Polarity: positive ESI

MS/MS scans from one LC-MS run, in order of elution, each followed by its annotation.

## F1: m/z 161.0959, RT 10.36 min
{"mz": 81.070, "int": 3.0} C6H9+
{"mz": 91.054, "int": 6.0} C7H7+
{"mz": 93.070, "int": 3.5} C7H9+
{"mz": 105.070, "int": 33.3} C8H9+
{"mz": 119.085, "int": 17.2} C9H11+
{"mz": 133.064, "int": 5.8} C9H9O+
{"mz": 133.101, "int": 26.7}
{"mz": 143.085, "int": 3.1} C11H11+
{"mz": 146.072, "int": 6.6} C10H10O+•
{"mz": 161.096, "int": 100.0} precursor
Result: The ion is C11H13O+. Confidence 1.00.

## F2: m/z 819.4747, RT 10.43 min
{"mz": 81.070, "int": 5.4} C6H9+
{"mz": 93.070, "int": 5.0} C7H9+
{"mz": 95.085, "int": 5.0} C7H11+
{"mz": 101.060, "int": 6.8} C5H9O2+
{"mz": 133.101, "int": 4.9}
{"mz": 146.982, "int": 4.8}
{"mz": 184.073, "int": 13.6} C9H12O4+•
{"mz": 321.143, "int": 15.7} C12H27NaO6P+
{"mz": 421.234, "int": 100.0}
{"mz": 819.474, "int": 5.5} precursor
Result: The ion is C36H78NaO14P2+. Confidence 0.93.

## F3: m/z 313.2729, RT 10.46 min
{"mz": 81.070, "int": 19.6} C6H9+
{"mz": 83.085, "int": 15.0} C6H11+
{"mz": 85.101, "int": 22.9} C6H13+
{"mz": 91.054, "int": 85.6} C7H7+
{"mz": 95.085, "int": 30.3} C7H11+
{"mz": 97.101, "int": 12.0} C7H13+
{"mz": 109.101, "int": 19.9} C8H13+
{"mz": 149.023, "int": 39.5}
{"mz": 295.168, "int": 10.6}
{"mz": 313.273, "int": 100.0} precursor
Result: The ion is C19H37O3+. Confidence 0.93.

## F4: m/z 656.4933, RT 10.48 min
{"mz": 81.070, "int": 15.6} C6H9+
{"mz": 95.085, "int": 7.2} C7H11+
{"mz": 97.065, "int": 10.8} C6H9O+
{"mz": 99.080, "int": 37.6} C6H11O+
{"mz": 101.096, "int": 13.3} C6H13O+
{"mz": 115.075, "int": 34.5} C6H11O2+
{"mz": 117.091, "int": 16.4} C6H13O2+
{"mz": 157.122, "int": 100.0} C9H17O2+
{"mz": 175.133, "int": 8.0} C9H19O3+
{"mz": 215.164, "int": 7.7} C12H23O3+
Result: Ion C33H70NO11+, likely [M+NH4]+ of C33H66O11; structure open. Confidence 0.93.
Ranked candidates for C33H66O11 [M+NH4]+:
C=CCOCC(C)OCC(C)OCC(C)OCC(C)OCC(C)OCC(C)OCC(C)OCC(C)OCC(C)OCC(C)O (in silico) 0.07
C=CCOC(C)COC(C)COC(C)COC(C)COC(C)COC(C)COC(C)COC(C)COC(C)COC(C)CO (in silico) 0.04
not listed 0.89

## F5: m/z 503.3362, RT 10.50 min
{"mz": 81.070, "int": 36.2} C6H9+
{"mz": 95.085, "int": 64.5} C7H11+
{"mz": 109.101, "int": 40.7} C8H13+
{"mz": 121.101, "int": 79.7}
{"mz": 133.101, "int": 37.2}
{"mz": 175.148, "int": 71.2} C13H19+
{"mz": 189.163, "int": 35.6} C14H21+
{"mz": 217.158, "int": 50.7} C15H21O+
{"mz": 235.169, "int": 100.0} C15H23O2+
{"mz": 251.163, "int": 74.7} C15H23O3+
Result: The ion is C30H47O6+. Confidence 1.00.

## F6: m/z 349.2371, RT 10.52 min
{"mz": 81.070, "int": 53.6} C6H9+
{"mz": 95.085, "int": 70.6} C7H11+
{"mz": 107.085, "int": 50.9} C8H11+
{"mz": 109.101, "int": 54.7} C8H13+
{"mz": 119.085, "int": 40.4} C9H11+
{"mz": 121.101, "int": 45.7}
{"mz": 135.117, "int": 36.4} C10H15+
{"mz": 331.225, "int": 39.7} C21H31O3+
{"mz": 331.263, "int": 49.4}
{"mz": 349.235, "int": 100.0} precursor
Result: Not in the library, but it fragments like 6-Oxocativic acid (CC1=CC(=O)C2C(C)(C)CCCC2(C)C1CCC(C)CC(=O)O) offset by +27.9949 = +CO. Formula C21H32O4, [M+H]+. The formula is firmer than the structure.

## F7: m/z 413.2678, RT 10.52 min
{"mz": 83.013, "int": 83.1} C4H3O2+
{"mz": 95.085, "int": 40.1} C7H11+
{"mz": 107.085, "int": 32.4} C8H11+
{"mz": 109.101, "int": 37.9} C8H13+
{"mz": 125.096, "int": 68.8} C8H13O+
{"mz": 137.096, "int": 35.8} C9H13O+
{"mz": 193.158, "int": 37.3} C13H21O+
{"mz": 203.106, "int": 46.0} C13H15O2+
{"mz": 395.255, "int": 38.1}
{"mz": 413.266, "int": 100.0} precursor
Result: The ion is C26H37O4+. Confidence 1.00.

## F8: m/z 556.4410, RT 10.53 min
{"mz": 89.060, "int": 46.8} C4H9O2+
{"mz": 101.096, "int": 10.0} C6H13O+
{"mz": 115.112, "int": 57.7} C7H15O+
{"mz": 117.091, "int": 37.4} C6H13O2+
{"mz": 133.086, "int": 35.9}
{"mz": 173.153, "int": 100.0} C10H21O2+
{"mz": 175.133, "int": 7.4} C9H19O3+
{"mz": 177.112, "int": 11.1} C8H17O4+
{"mz": 231.195, "int": 10.0} C13H27O3+
{"mz": 371.227, "int": 16.3} C16H35O9+
Result: Ion C28H62NO9+, likely [M+NH4]+ of C28H58O9; structure open. Class: Organooxygen compounds. Confidence 0.96.
Ranked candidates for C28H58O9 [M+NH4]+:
CCCCOCC(C)OCC(C)OCC(C)OCC(C)OCC(C)OCC(C)OCC(C)OCC(C)O 0.26
CCCCOC(C)COC(C)COC(C)COC(C)COC(C)COC(C)COC(C)COC(C)CO 0.06
not listed 0.68

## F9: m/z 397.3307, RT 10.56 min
{"mz": 81.070, "int": 100.0} C6H9+
{"mz": 95.085, "int": 92.8} C7H11+
{"mz": 99.080, "int": 58.7} C6H11O+
{"mz": 107.085, "int": 42.7} C8H11+
{"mz": 109.101, "int": 88.8} C8H13+
{"mz": 121.101, "int": 52.0}
{"mz": 123.117, "int": 54.6} C9H15+
{"mz": 379.227, "int": 44.9}
{"mz": 379.265, "int": 68.3}
{"mz": 379.319, "int": 75.0} C24H43O3+
Result: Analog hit: MG 18:2 | [M+H]+ | delta +42.0470 | +C3H6. Ion C24H45O4+, neutral C24H44O4. The link is tentative.

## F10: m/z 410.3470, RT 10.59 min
{"mz": 85.101, "int": 80.5} C6H13+
{"mz": 89.060, "int": 100.0}
{"mz": 133.086, "int": 63.3}
{"mz": 141.163, "int": 8.5} C10H21+
{"mz": 149.023, "int": 13.7}
{"mz": 177.112, "int": 24.7}
{"mz": 195.122, "int": 50.2} C8H19O5+
{"mz": 239.148, "int": 34.3} C10H23O6+
{"mz": 253.164, "int": 22.6} C11H25O6+
{"mz": 393.320, "int": 16.8} C21H45O6+
Result: Ion C21H48NO6+, likely [M+NH4]+ of C21H44O6; structure open. Class: Organooxygen compounds. Confidence 0.98.
Ranked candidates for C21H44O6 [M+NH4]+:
2-[2-[2-[2-(2-undecoxyethoxy)ethoxy]ethoxy]ethoxy]ethanol, CCCCCCCCCCCOCCOCCOCCOCCOCCO 0.11
CCCCCCCCCCOCC(C)OCCOCCOCCOCCO (in silico) 0.06
CCCCCCCCCCOCCCOCCOCCOCCOCCO (in silico) 0.05
not listed 0.78

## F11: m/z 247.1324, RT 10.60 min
{"mz": 83.049, "int": 100.0} C5H7O+
{"mz": 109.101, "int": 36.3} C8H13+
{"mz": 111.044, "int": 33.0} C6H7O2+
{"mz": 124.087, "int": 25.5}
{"mz": 139.039, "int": 88.2} C7H7O3+
{"mz": 163.112, "int": 19.9} C11H15O+
{"mz": 173.132, "int": 22.7} C13H17+
{"mz": 201.127, "int": 19.3} C14H17O+
{"mz": 219.137, "int": 14.5} C14H19O2+
{"mz": 247.132, "int": 55.6} precursor
Result: The ion is C15H19O3+. Confidence 1.00.

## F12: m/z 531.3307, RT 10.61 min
{"mz": 81.070, "int": 17.5} C6H9+
{"mz": 83.013, "int": 18.4} C4H3O2+
{"mz": 95.085, "int": 23.7} C7H11+
{"mz": 109.101, "int": 17.8} C8H13+
{"mz": 137.096, "int": 29.0} C9H13O+
{"mz": 163.075, "int": 22.1} C10H11O2+
{"mz": 317.210, "int": 100.0} C20H29O3+
{"mz": 343.190, "int": 90.3} C21H27O4+
{"mz": 457.294, "int": 39.7} C28H41O5+
{"mz": 499.304, "int": 18.6} C30H43O6+
Result: The ion is C31H47O7+. Confidence 0.94.

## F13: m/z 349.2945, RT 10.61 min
{"mz": 81.070, "int": 45.8} C6H9+
{"mz": 85.101, "int": 43.6} C6H13+
{"mz": 89.060, "int": 100.0}
{"mz": 95.085, "int": 48.6} C7H11+
{"mz": 107.085, "int": 34.1} C8H11+
{"mz": 109.101, "int": 52.1} C8H13+
{"mz": 121.101, "int": 36.8}
{"mz": 123.116, "int": 29.9} C9H15+
{"mz": 133.086, "int": 41.1}
{"mz": 331.262, "int": 44.2}
Result: Ion C19H41O5+, likely [M+H]+ of C19H40O5; structure open. Class: Organooxygen compounds. Confidence 0.96.
Ranked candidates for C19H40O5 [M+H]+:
2-[2-[2-(2-undecoxyethoxy)ethoxy]ethoxy]ethanol, CCCCCCCCCCCOCCOCCOCCOCCO 0.11
not listed 0.89

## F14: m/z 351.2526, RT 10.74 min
{"mz": 95.085, "int": 22.4} C7H11+
{"mz": 107.085, "int": 28.0} C8H11+
{"mz": 123.117, "int": 44.3} C9H15+
{"mz": 149.132, "int": 28.4} C11H17+
{"mz": 201.163, "int": 27.3} C15H21+
{"mz": 213.111, "int": 43.0} C11H17O4+
{"mz": 283.205, "int": 31.7} C20H27O+
{"mz": 301.215, "int": 24.7} C20H29O2+
{"mz": 333.242, "int": 100.0} C21H33O3+
{"mz": 351.251, "int": 26.2} precursor
Result: The ion is C21H35O4+. Class: Prenol lipids. Confidence 1.00.

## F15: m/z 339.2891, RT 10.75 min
{"mz": 81.070, "int": 64.2} C6H9+
{"mz": 95.085, "int": 88.3} C7H11+
{"mz": 97.101, "int": 53.0} C7H13+
{"mz": 107.085, "int": 40.5} C8H11+
{"mz": 109.101, "int": 100.0} C8H13+
{"mz": 121.101, "int": 50.4}
{"mz": 123.117, "int": 59.6} C9H15+
{"mz": 135.117, "int": 36.0} C10H15+
{"mz": 321.278, "int": 63.4} C21H37O2+
{"mz": 339.290, "int": 48.2} precursor
Result: The ion is C21H39O3+. Confidence 0.99.

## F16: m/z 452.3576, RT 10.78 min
{"mz": 85.101, "int": 36.6} C6H13+
{"mz": 87.044, "int": 22.4} C4H7O2+
{"mz": 89.060, "int": 32.8} C4H9O2+
{"mz": 103.039, "int": 100.0} C4H7O3+
{"mz": 103.075, "int": 50.0} C5H11O2+
{"mz": 121.086, "int": 22.3}
{"mz": 131.070, "int": 22.0} C6H11O3+
{"mz": 133.086, "int": 40.4}
{"mz": 207.122, "int": 37.3} C9H19O5+
{"mz": 253.128, "int": 45.0} C10H21O7+
Result: Ion C23H50NO7+, likely [M+NH4]+ of C23H46O7; structure open. Confidence 0.95.
Ranked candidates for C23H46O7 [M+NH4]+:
CCCCCCCCCCCCCOC(=O)COCCOCCOCCOCCO 0.42
CCCCCCCCCCCCCOCCOCCOCCOCCOCC(=O)O 0.05
not listed 0.53

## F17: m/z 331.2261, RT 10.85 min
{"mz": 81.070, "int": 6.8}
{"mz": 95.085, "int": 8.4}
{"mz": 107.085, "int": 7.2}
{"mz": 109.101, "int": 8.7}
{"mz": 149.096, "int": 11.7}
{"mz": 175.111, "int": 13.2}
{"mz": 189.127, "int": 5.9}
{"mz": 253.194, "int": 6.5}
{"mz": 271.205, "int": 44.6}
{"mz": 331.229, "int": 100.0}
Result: Unknown.

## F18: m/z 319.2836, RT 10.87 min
{"mz": 81.070, "int": 6.5} C6H9+
{"mz": 83.085, "int": 8.5} C6H11+
{"mz": 85.101, "int": 100.0} C6H13+
{"mz": 89.060, "int": 78.2}
{"mz": 95.085, "int": 6.8} C7H11+
{"mz": 97.101, "int": 6.6} C7H13+
{"mz": 99.117, "int": 6.5} C7H15+
{"mz": 117.091, "int": 17.2} C6H13O2+
{"mz": 133.086, "int": 13.7}
{"mz": 151.096, "int": 21.8} C6H15O4+
Result: Ion C18H39O4+, likely [M+H]+ of C18H38O4; structure open. Class: Organooxygen compounds. Confidence 0.97.
Ranked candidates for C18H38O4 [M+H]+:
Triethylene Glycol Monododecyl Ether, CCCCCCCCCCCCOCCOCCOCCO 0.18
2-[2-[2-(3-methylundecoxy)ethoxy]ethoxy]ethanol, CCCCCCCCC(C)CCOCCOCCOCCO 0.04
not listed 0.78

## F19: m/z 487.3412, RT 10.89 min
{"mz": 95.085, "int": 30.7} C7H11+
{"mz": 119.085, "int": 33.6} C9H11+
{"mz": 121.101, "int": 37.0}
{"mz": 159.116, "int": 55.3}
{"mz": 161.132, "int": 86.6} C12H17+
{"mz": 167.106, "int": 31.9} C10H15O2+
{"mz": 195.101, "int": 33.5} C11H15O3+
{"mz": 201.163, "int": 84.5} C15H21+
{"mz": 219.174, "int": 61.1} C15H23O+
{"mz": 251.163, "int": 100.0} C15H23O3+
Result: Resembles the [M+H-H2O]+ spectrum of Asiatic Acid (CC1CCC2(C(=O)O)CCC3(C)C(=CCC4C5(C)CC(O)C(O)C(C)(CO)C5CCC43C)C2C1C, m/z 471.3469); the precursor differs by +O. That gives C30H47O5+. Treat the relationship as a lead only.

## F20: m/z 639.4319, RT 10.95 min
{"mz": 86.096, "int": 22.2} C5H12N+
{"mz": 100.112, "int": 100.0} C6H14N+
{"mz": 228.159, "int": 17.3} C12H22NO3+
{"mz": 285.216, "int": 15.5} C15H29N2O3+
{"mz": 299.232, "int": 30.1} C16H31N2O3+
{"mz": 327.227, "int": 31.7} C17H31N2O4+
{"mz": 440.311, "int": 5.3} C23H42N3O5+
{"mz": 458.321, "int": 8.8} C23H44N3O6+
{"mz": 611.436, "int": 46.5} C32H59N4O7+
{"mz": 639.434, "int": 16.2} precursor
Result: Ion C33H59N4O8+, likely [M+H]+ of C33H58N4O8; structure open. Class: Peptidomimetics. Confidence 1.00.
Ranked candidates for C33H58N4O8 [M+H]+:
Sporidesmolide-I, CC(C)CC1N=C(O)C(C(C)C)N=C(O)C(C(C)C)OC(=O)C(CC(C)C)N(C)C(=O)C(C(C)C)N=C(O)C(C(C)C)OC1=O 0.30
CC(C)CC1NC(=O)C(C(C)C)NC(=O)CC(C)COC(=O)C(CC(C)C)N(C)C(=O)C(C(C)C)NC(=O)C(C(C)C)OC1=O 0.15
not listed 0.55

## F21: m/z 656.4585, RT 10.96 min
{"mz": 86.096, "int": 19.8} C5H12N+
{"mz": 100.112, "int": 100.0} C6H14N+
{"mz": 228.159, "int": 18.2} C12H22NO3+
{"mz": 285.216, "int": 17.2} C15H29N2O3+
{"mz": 299.232, "int": 33.4} C16H31N2O3+
{"mz": 327.227, "int": 34.8} C17H31N2O4+
{"mz": 440.310, "int": 5.7} C23H42N3O5+
{"mz": 458.322, "int": 11.5} C23H44N3O6+
{"mz": 611.437, "int": 57.3} C32H59N4O7+
{"mz": 639.431, "int": 43.1} C33H59N4O8+
Result: Ion C33H62N5O8+, likely [M+NH4]+ of C33H58N4O8; structure open. Class: Peptidomimetics. Confidence 0.98.
Ranked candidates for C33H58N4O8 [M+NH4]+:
CC(C)CC1NC(=O)C(C(C)C)NC(=O)CC(C)COC(=O)C(CC(C)C)N(C)C(=O)C(C(C)C)NC(=O)C(C(C)C)OC1=O 0.16
Sporidesmolide-I, CC(C)CC1N=C(O)C(C(C)C)N=C(O)C(C(C)C)OC(=O)C(CC(C)C)N(C)C(=O)C(C(C)C)N=C(O)C(C(C)C)OC1=O 0.07
not listed 0.77

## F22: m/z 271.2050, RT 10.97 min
{"mz": 95.085, "int": 10.3} C7H11+
{"mz": 109.101, "int": 10.3} C8H13+
{"mz": 119.086, "int": 6.7} C9H11+
{"mz": 147.080, "int": 11.3} C10H11O+
{"mz": 159.117, "int": 8.0}
{"mz": 175.112, "int": 7.3} C12H15O+
{"mz": 189.127, "int": 9.3} C13H17O+
{"mz": 215.143, "int": 9.6} C15H19O+
{"mz": 253.194, "int": 5.7} C19H25+
{"mz": 271.205, "int": 100.0} precursor
Result: The ion is C19H27O+. Confidence 1.00.

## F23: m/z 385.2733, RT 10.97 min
{"mz": 95.085, "int": 24.8} C7H11+
{"mz": 109.101, "int": 19.8} C8H13+
{"mz": 119.085, "int": 21.3} C9H11+
{"mz": 135.080, "int": 20.3} C9H11O+
{"mz": 139.075, "int": 27.2} C8H11O2+
{"mz": 147.117, "int": 41.1} C11H15+
{"mz": 173.132, "int": 25.5} C13H17+
{"mz": 201.127, "int": 22.9} C14H17O+
{"mz": 219.138, "int": 100.0} C14H19O2+
{"mz": 385.271, "int": 30.5} precursor
Result: The ion is C25H37O3+. Confidence 1.00.

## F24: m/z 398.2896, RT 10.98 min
{"mz": 85.101, "int": 16.3} C6H13+
{"mz": 95.085, "int": 3.8}
{"mz": 117.054, "int": 100.0} C5H9O3+
{"mz": 121.065, "int": 7.4} C8H9O+
{"mz": 133.065, "int": 6.4} C9H9O+
{"mz": 135.080, "int": 3.4}
{"mz": 149.096, "int": 12.9} C10H13O+
{"mz": 165.091, "int": 3.6}
{"mz": 177.091, "int": 12.8} C11H13O2+
{"mz": 255.122, "int": 38.8} C13H19O5+
Result: The ion is C22H40NO5+. Class: Phenol ethers. Confidence 1.00.

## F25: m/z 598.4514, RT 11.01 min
{"mz": 81.070, "int": 17.5} C6H9+
{"mz": 93.070, "int": 15.0} C7H9+
{"mz": 95.085, "int": 18.2} C7H11+
{"mz": 103.039, "int": 25.4} C4H7O3+
{"mz": 109.101, "int": 18.8} C8H13+
{"mz": 117.091, "int": 27.0} C6H13O2+
{"mz": 121.101, "int": 15.9}
{"mz": 133.101, "int": 14.7}
{"mz": 145.101, "int": 15.4}
{"mz": 255.231, "int": 100.0} C16H31O2+
Result: Ion C30H64NO10+, likely [M+NH4]+ of C30H60O10; structure open. Confidence 0.97.

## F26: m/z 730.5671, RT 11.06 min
{"mz": 101.096, "int": 11.3} C6H13O+
{"mz": 115.075, "int": 3.9}
{"mz": 115.112, "int": 61.1} C7H15O+
{"mz": 117.091, "int": 37.3} C6H13O2+
{"mz": 173.153, "int": 100.0} C10H21O2+
{"mz": 175.133, "int": 8.6} C9H19O3+
{"mz": 184.073, "int": 3.8}
{"mz": 231.195, "int": 10.6} C13H27O3+
{"mz": 447.346, "int": 5.9}
{"mz": 730.566, "int": 7.3} precursor
Result: Ion C37H80NO12+, likely [M+NH4]+ of C37H76O12; structure open. Class: Organooxygen compounds. Confidence 0.91.
Ranked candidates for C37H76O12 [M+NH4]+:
CCCCOCC(C)OCC(C)OCC(C)OCC(C)OCC(C)OCC(C)OCC(C)OCC(C)OCC(C)OCC(C)OCC(C)O 0.38
CCCCOC(C)COC(C)COC(C)COC(C)COC(C)COC(C)COC(C)COC(C)COC(C)COC(C)COC(C)CO 0.13
CCCCOCCCOCCCOCCCOCCCOCCCOCCCOCCCOCCCOCCCOCCCOCCCO 0.03
not listed 0.46

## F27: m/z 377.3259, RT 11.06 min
{"mz": 81.070, "int": 12.3} C6H9+
{"mz": 83.086, "int": 13.1} C6H11+
{"mz": 85.101, "int": 100.0} C6H13+
{"mz": 95.085, "int": 16.5} C7H11+
{"mz": 97.101, "int": 9.8} C7H13+
{"mz": 107.085, "int": 10.5} C8H11+
{"mz": 109.101, "int": 13.6} C8H13+
{"mz": 117.091, "int": 20.1} C6H13O2+
{"mz": 121.101, "int": 9.6}
{"mz": 359.295, "int": 9.5}
Result: Ion C21H45O5+, likely [M+H]+ of C21H44O5; structure open. Confidence 0.93.

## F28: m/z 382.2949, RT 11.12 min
{"mz": 127.075, "int": 7.0} C7H11O2+
{"mz": 145.086, "int": 16.4}
{"mz": 145.101, "int": 16.3}
{"mz": 157.086, "int": 8.9} C8H13O3+
{"mz": 159.116, "int": 3.9}
{"mz": 201.163, "int": 100.0} C15H21+
{"mz": 241.195, "int": 17.9}
{"mz": 283.205, "int": 5.0} C20H27O+
{"mz": 315.231, "int": 4.3} C21H31O2+
{"mz": 333.242, "int": 26.0} C21H33O3+
Result: Ion C22H40NO4+, likely [M+NH4]+ of C22H36O4; structure open. Class: Prenol lipids. Confidence 0.98.
Ranked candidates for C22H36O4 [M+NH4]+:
COCC1=CCC2C(C)(C)CCCC2(C)C12CCC(C)(CC(=O)OC)O2 0.43
not listed 0.57

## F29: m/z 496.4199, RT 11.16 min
{"mz": 83.086, "int": 15.8} C6H11+
{"mz": 97.101, "int": 24.3} C7H13+
{"mz": 101.096, "int": 18.8} C6H13O+
{"mz": 111.117, "int": 12.9} C8H15+
{"mz": 113.132, "int": 31.4} C8H17+
{"mz": 117.091, "int": 100.0} C6H13O2+
{"mz": 171.174, "int": 19.6} C11H23O+
{"mz": 175.133, "int": 19.0} C9H19O3+
{"mz": 229.216, "int": 18.5} C14H29O2+
{"mz": 479.392, "int": 14.4} C26H55O7+
Result: Ion C26H58NO7+, likely [M+NH4]+ of C26H54O7; structure open. Confidence 0.95.
Ranked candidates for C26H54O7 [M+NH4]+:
CCCCCCCCOCC(C)OCC(C)OCC(C)OCC(C)OCC(C)OCC(C)O (in silico) 0.14
CCCCCCCCOC(C)COC(C)COC(C)COC(C)COC(C)COC(C)CO 0.07
not listed 0.79

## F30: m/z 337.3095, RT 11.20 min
{"mz": 81.070, "int": 11.0} C6H9+
{"mz": 95.085, "int": 16.8} C7H11+
{"mz": 97.101, "int": 52.5} C7H13+
{"mz": 109.101, "int": 18.4} C8H13+
{"mz": 123.117, "int": 9.6} C9H15+
{"mz": 125.132, "int": 8.5} C9H17+
{"mz": 137.132, "int": 100.0} C10H17+
{"mz": 141.127, "int": 27.6} C9H17O+
{"mz": 155.143, "int": 10.1} C10H19O+
{"mz": 337.310, "int": 93.0} precursor
Result: The ion is C22H41O2+. Confidence 0.95.

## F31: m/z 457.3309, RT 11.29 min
{"mz": 81.070, "int": 43.2} C6H9+
{"mz": 93.070, "int": 40.4} C7H9+
{"mz": 95.085, "int": 100.0} C7H11+
{"mz": 107.085, "int": 48.5} C8H11+
{"mz": 109.101, "int": 80.3} C8H13+
{"mz": 121.101, "int": 59.5}
{"mz": 123.116, "int": 45.1} C9H15+
{"mz": 133.101, "int": 40.6}
{"mz": 145.101, "int": 40.4}
{"mz": 439.318, "int": 60.1} C29H43O3+
Result: The ion is C29H45O4+. Confidence 1.00.

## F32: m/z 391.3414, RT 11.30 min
{"mz": 81.070, "int": 26.1} C6H9+
{"mz": 85.101, "int": 45.4} C6H13+
{"mz": 89.060, "int": 100.0}
{"mz": 93.070, "int": 13.4} C7H9+
{"mz": 95.085, "int": 25.1} C7H11+
{"mz": 107.085, "int": 14.8} C8H11+
{"mz": 109.101, "int": 25.4} C8H13+
{"mz": 121.101, "int": 12.3}
{"mz": 133.086, "int": 33.2}
{"mz": 195.122, "int": 20.4} C8H19O5+
Result: Ion C22H47O5+, likely [M+H]+ of C22H46O5; structure open. Class: Organooxygen compounds. Confidence 0.96.
Ranked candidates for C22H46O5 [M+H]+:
2-[2-[2-(2-tetradecoxyethoxy)ethoxy]ethoxy]ethanol, CCCCCCCCCCCCCCOCCOCCOCCOCCO 0.37
not listed 0.63

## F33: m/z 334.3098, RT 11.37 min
{"mz": 81.070, "int": 85.4} C6H9+
{"mz": 95.085, "int": 100.0} C7H11+
{"mz": 107.085, "int": 28.2} C8H11+
{"mz": 109.101, "int": 69.2} C8H13+
{"mz": 121.101, "int": 47.5}
{"mz": 123.116, "int": 39.1} C9H15+
{"mz": 135.117, "int": 25.3} C10H15+
{"mz": 149.132, "int": 21.2} C11H17+
{"mz": 317.283, "int": 77.1} C22H37O+
{"mz": 334.310, "int": 95.6} precursor
Result: The ion is C22H40NO+. Confidence 1.00.

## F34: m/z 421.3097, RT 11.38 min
{"mz": 81.070, "int": 86.6} C6H9+
{"mz": 83.085, "int": 38.9} C6H11+
{"mz": 95.085, "int": 95.7} C7H11+
{"mz": 107.085, "int": 55.5} C8H11+
{"mz": 109.101, "int": 88.9} C8H13+
{"mz": 121.101, "int": 50.1}
{"mz": 123.117, "int": 60.6} C9H15+
{"mz": 173.096, "int": 100.0} C12H13O+
{"mz": 403.302, "int": 41.6}
{"mz": 421.311, "int": 57.1} precursor
Result: Best ion formula, uncertain: C29H41O2+. Confidence 0.84.

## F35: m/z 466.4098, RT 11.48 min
{"mz": 83.086, "int": 8.6} C6H11+
{"mz": 85.101, "int": 100.0} C6H13+
{"mz": 89.060, "int": 53.7}
{"mz": 99.117, "int": 12.3} C7H15+
{"mz": 117.091, "int": 43.8} C6H13O2+
{"mz": 133.086, "int": 43.1}
{"mz": 141.164, "int": 16.2} C10H21+
{"mz": 177.112, "int": 7.7}
{"mz": 239.148, "int": 33.6} C10H23O6+
{"mz": 449.384, "int": 11.7} C25H53O6+
Result: Ion C25H56NO6+, likely [M+NH4]+ of C25H52O6; structure open. Class: Organooxygen compounds. Confidence 0.96.
Ranked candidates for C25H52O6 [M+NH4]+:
CCCCCCCCCCOCC(C)OCC(C)OCC(C)OCC(C)OCC(C)O (in silico) 0.19
CCCCCCCCCCOC(C)COC(C)COC(C)COC(C)COC(C)CO 0.04
not listed 0.77

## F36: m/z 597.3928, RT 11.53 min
{"mz": 93.070, "int": 52.5} C7H9+
{"mz": 105.070, "int": 57.2} C8H9+
{"mz": 107.085, "int": 60.1} C8H11+
{"mz": 109.101, "int": 47.0} C8H13+
{"mz": 119.085, "int": 100.0} C9H11+
{"mz": 121.101, "int": 57.5}
{"mz": 131.085, "int": 46.4} C10H11+
{"mz": 143.086, "int": 53.8} C11H11+
{"mz": 145.101, "int": 58.0}
{"mz": 157.101, "int": 64.4} C12H13+
Result: The ion is C40H53O4+. Class: Prenol lipids. Confidence 1.00.

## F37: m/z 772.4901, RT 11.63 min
{"mz": 86.096, "int": 13.7} C5H12N+
{"mz": 125.000, "int": 6.5} C2H6O4P+
{"mz": 167.055, "int": 9.5}
{"mz": 184.073, "int": 100.0} C5H15NO4P+
{"mz": 221.084, "int": 7.7}
{"mz": 225.042, "int": 17.3} C13H7NO3+•
{"mz": 239.094, "int": 24.7} C15H13NO2+•
{"mz": 295.102, "int": 6.8}
{"mz": 299.061, "int": 11.8}
{"mz": 369.121, "int": 5.1}
Result: Lipid: PC 36:9 (C44H70NO8P, [M+H]+).

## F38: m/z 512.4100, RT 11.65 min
{"mz": 85.101, "int": 20.1} C6H13+
{"mz": 89.060, "int": 100.0}
{"mz": 97.101, "int": 7.5} C7H13+
{"mz": 117.091, "int": 6.2} C6H13O2+
{"mz": 133.086, "int": 52.6}
{"mz": 177.112, "int": 17.8}
{"mz": 257.247, "int": 6.7} C16H33O2+
{"mz": 327.200, "int": 8.3}
{"mz": 495.266, "int": 4.9}
{"mz": 495.390, "int": 15.1}
Result: Level 4: C33H54NO3+.
